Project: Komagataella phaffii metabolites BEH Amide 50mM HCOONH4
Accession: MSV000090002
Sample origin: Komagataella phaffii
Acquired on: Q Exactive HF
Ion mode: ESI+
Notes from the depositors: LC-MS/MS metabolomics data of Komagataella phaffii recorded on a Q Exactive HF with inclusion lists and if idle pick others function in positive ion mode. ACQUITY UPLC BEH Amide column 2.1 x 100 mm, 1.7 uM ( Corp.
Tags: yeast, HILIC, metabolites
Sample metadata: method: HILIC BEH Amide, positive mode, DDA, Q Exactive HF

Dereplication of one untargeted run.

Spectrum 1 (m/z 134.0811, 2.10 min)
56.050:159[C3H6N+ (loss of C2H6O3)] 58.065:74[C3H8N+ (loss of C2H4O3)] 66.926:28 72.081:46[C4H10N+ (loss of CH2O3)] 74.060:999[C3H8NO+ (loss of C2H4O2)] 79.068:29 88.022:43 88.039:94[C3H6NO2+ (loss of C2H6O)] 98.096:44 102.055:29 113.901:28 116.071:56[C5H10NO2+ (loss of H2O)] 116.107:103 134.081:131[C5H12NO3+ precursor]
Assignment: C5H12NO3+; most likely C5H11NO3 as [M+H]+. No structure assigned. Class: Carboxylic acids and derivatives.
Candidates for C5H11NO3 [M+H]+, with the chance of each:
  methyl (2S,3S)-2-amino-3-hydroxybutanoate, COC(=O)C(N)C(C)O, p=0.13
  methyl (2S)-2-amino-4-hydroxybutanoate, COC(=O)C(N)CCO (in silico), p=0.03
  other, p=0.84

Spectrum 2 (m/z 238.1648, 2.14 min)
67.097:20 70.065:134[C4H8N+] 88.076:280[C4H10NO+] 114.091:46[C6H12NO+] 132.102:972[C6H14NO2+] 176.128:340[C8H18NO3+ (loss of C2H6O2)] 202.125:27 220.154:25 238.165:999[C10H24NO5+ precursor]
Assignment: Ion formula C10H24NO5+; adduct and structure open.

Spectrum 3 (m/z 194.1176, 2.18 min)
58.065:64[C3H8N+] 60.091:7 61.941:9 66.884:8 73.976:8 88.076:94[C4H10NO+] 89.060:30 91.968:8 132.157:8 135.044:155[C8H7O2+ (loss of C3H9N)] 135.999:8 149.060:14[C9H9O2+ (loss of C2H7N)] 186.926:10 194.118:999[C11H16NO2+ precursor]
Assignment: C11H16NO2+; most likely C11H15NO2 as [M+H]+. No structure assigned.

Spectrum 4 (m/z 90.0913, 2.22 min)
55.054:85[C4H7+ (loss of H2O + NH3)] 65.014:36 70.065:73 72.081:999[C4H10N+ (loss of H2O)] 73.065:125[C4H9O+ (loss of NH3)] 82.025:23 85.869:25 90.091:519[C4H12NO+ precursor]
Assignment: C4H12NO+; most likely C4H11NO as [M+H]+. No structure assigned. Class: Organonitrogen compounds.
Candidates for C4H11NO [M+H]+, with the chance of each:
  Dimethylethanolamine, CN(C)CCO, p=0.40
  4-Amino-1-butanol, NCCCCO, p=0.09
  3-aminobutan-2-ol, CC(N)C(C)O, p=0.04
  other, p=0.47

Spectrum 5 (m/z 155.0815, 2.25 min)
95.060:264[C5H7N2+ (loss of C2H4O2)] 109.076:29 137.071:999[C7H9N2O+ (loss of H2O)] 155.081:402[C7H11N2O2+ precursor]
Assignment: C7H11N2O2+; most likely C7H10N2O2 as [M+H]+. No structure assigned.

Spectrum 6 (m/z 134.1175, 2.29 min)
56.898:10 67.061:10 72.081:115[C4H10N+ (loss of C2H6O2)] 88.076:9[C4H10NO+ (loss of C2H6O)] 90.091:175[C4H12NO+ (loss of C2H4O)] 96.023:9 98.060:11 103.869:10 112.090:8 134.118:999[C6H16NO2+ precursor]
Assignment: Ion formula C6H16NO2+; adduct and structure open.
Candidates, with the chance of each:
  bis(2-hydroxyethyl)-dimethylazanium, C[N+](C)(CCO)CCO as [M]+, p=0.46
  Ethyl diethanolamine, CCN(CCO)CCO as [M+H]+, p=0.03
  other, p=0.51

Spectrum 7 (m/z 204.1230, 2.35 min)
60.081:142[C3H10N+] 85.028:999[C4H5O2+] 144.102:42[C7H14NO2+ (loss of C2H4O2)] 145.049:191[C6H9O4+ (loss of C3H9N)] 204.123:516[C9H18NO4+ precursor]
Assignment: Ion formula C9H18NO4+; adduct and structure open. Class: Carboxylic acids and derivatives.

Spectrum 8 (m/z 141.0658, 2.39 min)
50.911:28 54.006:23 57.918:27 67.008:27 67.045:28 67.089:26 81.045:188[C4H5N2+ (loss of C2H4O2)] 82.052:71 95.060:380[C5H7N2+ (loss of CH2O2)] 99.055:31 108.119:29 111.055:139[C5H7N2O+ (loss of CH2O)] 123.055:999[C6H7N2O+ (loss of H2O)] 141.066:998[C6H9N2O2+ precursor]
Assignment: C6H9N2O2+; most likely C6H8N2O2 as [M+H]+. No structure assigned.
Candidates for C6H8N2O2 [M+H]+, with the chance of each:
  2-hydroxy-3-(1H-imidazol-5-yl)propanal, O=CC(O)Cc1cnc[nH]1, p=0.32
  imidazole propionate, O=C(O)CCc1c[nH]cn1, p=0.03
  other, p=0.65

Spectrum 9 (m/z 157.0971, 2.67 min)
53.956:13 80.980:14 86.916:15 95.060:273[C5H7N2+ (loss of C2H6O2)] 109.076:270[C6H9N2+ (loss of CH4O2)] 133.822:14 139.087:427[C7H11N2O+ (loss of H2O)] 140.097:15 157.097:999[C7H13N2O2+ precursor]
Assignment: C7H13N2O2+; most likely C7H12N2O2 as [M+H]+. No structure assigned.
Candidates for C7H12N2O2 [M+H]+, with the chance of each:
  Cn1cncc1CC(O)CO (in silico), p=0.12
  Cc1[nH]cnc1CC(O)CO (in silico), p=0.03
  Cn1cnc(CC(O)CO)c1 (in silico), p=0.03
  other, p=0.82

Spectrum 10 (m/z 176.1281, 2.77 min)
66.972:16 67.003:16 70.976:16 72.081:40[C4H10N+] 82.036:17 82.043:15 84.044:19 87.044:327[C4H7O2+ (loss of C4H11NO)] 90.091:506[C4H12NO+ (loss of C4H6O2)] 102.857:16 130.086:19 151.037:15 160.977:16 176.128:999[C8H18NO3+ precursor]
Assignment: C8H18NO3+; most likely C8H17NO3 as [M+H]+. No structure assigned.

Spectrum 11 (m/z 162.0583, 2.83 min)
56.050:123[C3H6N+] 70.065:61[C4H8N+ (loss of C2H4O2S)] 73.011:111[C3H5S+ (loss of C3H7NO2)] 74.024:128[C2H4NO2+ (loss of C4H8S)] 74.060:73[C3H8NO+ (loss of C3H4OS)] 75.026:222[C3H7S+ (loss of C3H5NO2)] 75.909:44 88.039:285[C3H6NO2+ (loss of C3H6S)] 88.041:44 90.037:311[C3H8NS+ (loss of C3H4O2)] 102.055:293[C4H8NO2+ (loss of C2H4S)] 116.053:999[C5H10NS+ (loss of CH2O2)] 116.071:493[C5H10NO2+ (loss of CH2S)] 162.058:480[C6H12NO2S+ precursor]
Assignment: Ion formula C6H12NO2S+; adduct and structure open.
Candidates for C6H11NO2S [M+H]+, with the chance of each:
  2-methyl-1,3-thiazinane-4-carboxylic acid, CC1NC(C(=O)O)CCS1, p=0.07
  2-(ethenylamino)-4-sulfanylbutanoic acid, C=CNC(CCS)C(=O)O, p=0.06
  O=C1SCCC1NCCO (in silico), p=0.05
  other, p=0.82

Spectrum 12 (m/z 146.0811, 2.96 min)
67.054:166[C5H7+ (loss of CH5NO3)] 69.883:66 82.065:70[C5H8N+ (loss of CH2O2 + H2O)] 83.049:158[C5H7O+ (loss of CH5NO2)] 84.044:71[C4H6NO+ (loss of C2H6O2)] 86.060:128[C4H8NO+ (loss of C2H4O2)] 87.044:108[C4H7O2+ (loss of C2H5NO)] 100.076:68[C5H10NO+ (loss of CH2O2)] 110.060:284[C6H8NO+ (loss of 2 H2O)] 111.044:357[C6H7O2+ (loss of H2O + NH3)] 128.071:999[C6H10NO2+ (loss of H2O)] 129.054:180[C6H9O3+ (loss of NH3)] 138.916:72 146.081:94[C6H12NO3+ precursor]
Assignment: C6H12NO3+; most likely C6H11NO3 as [M+H]+. No structure assigned.
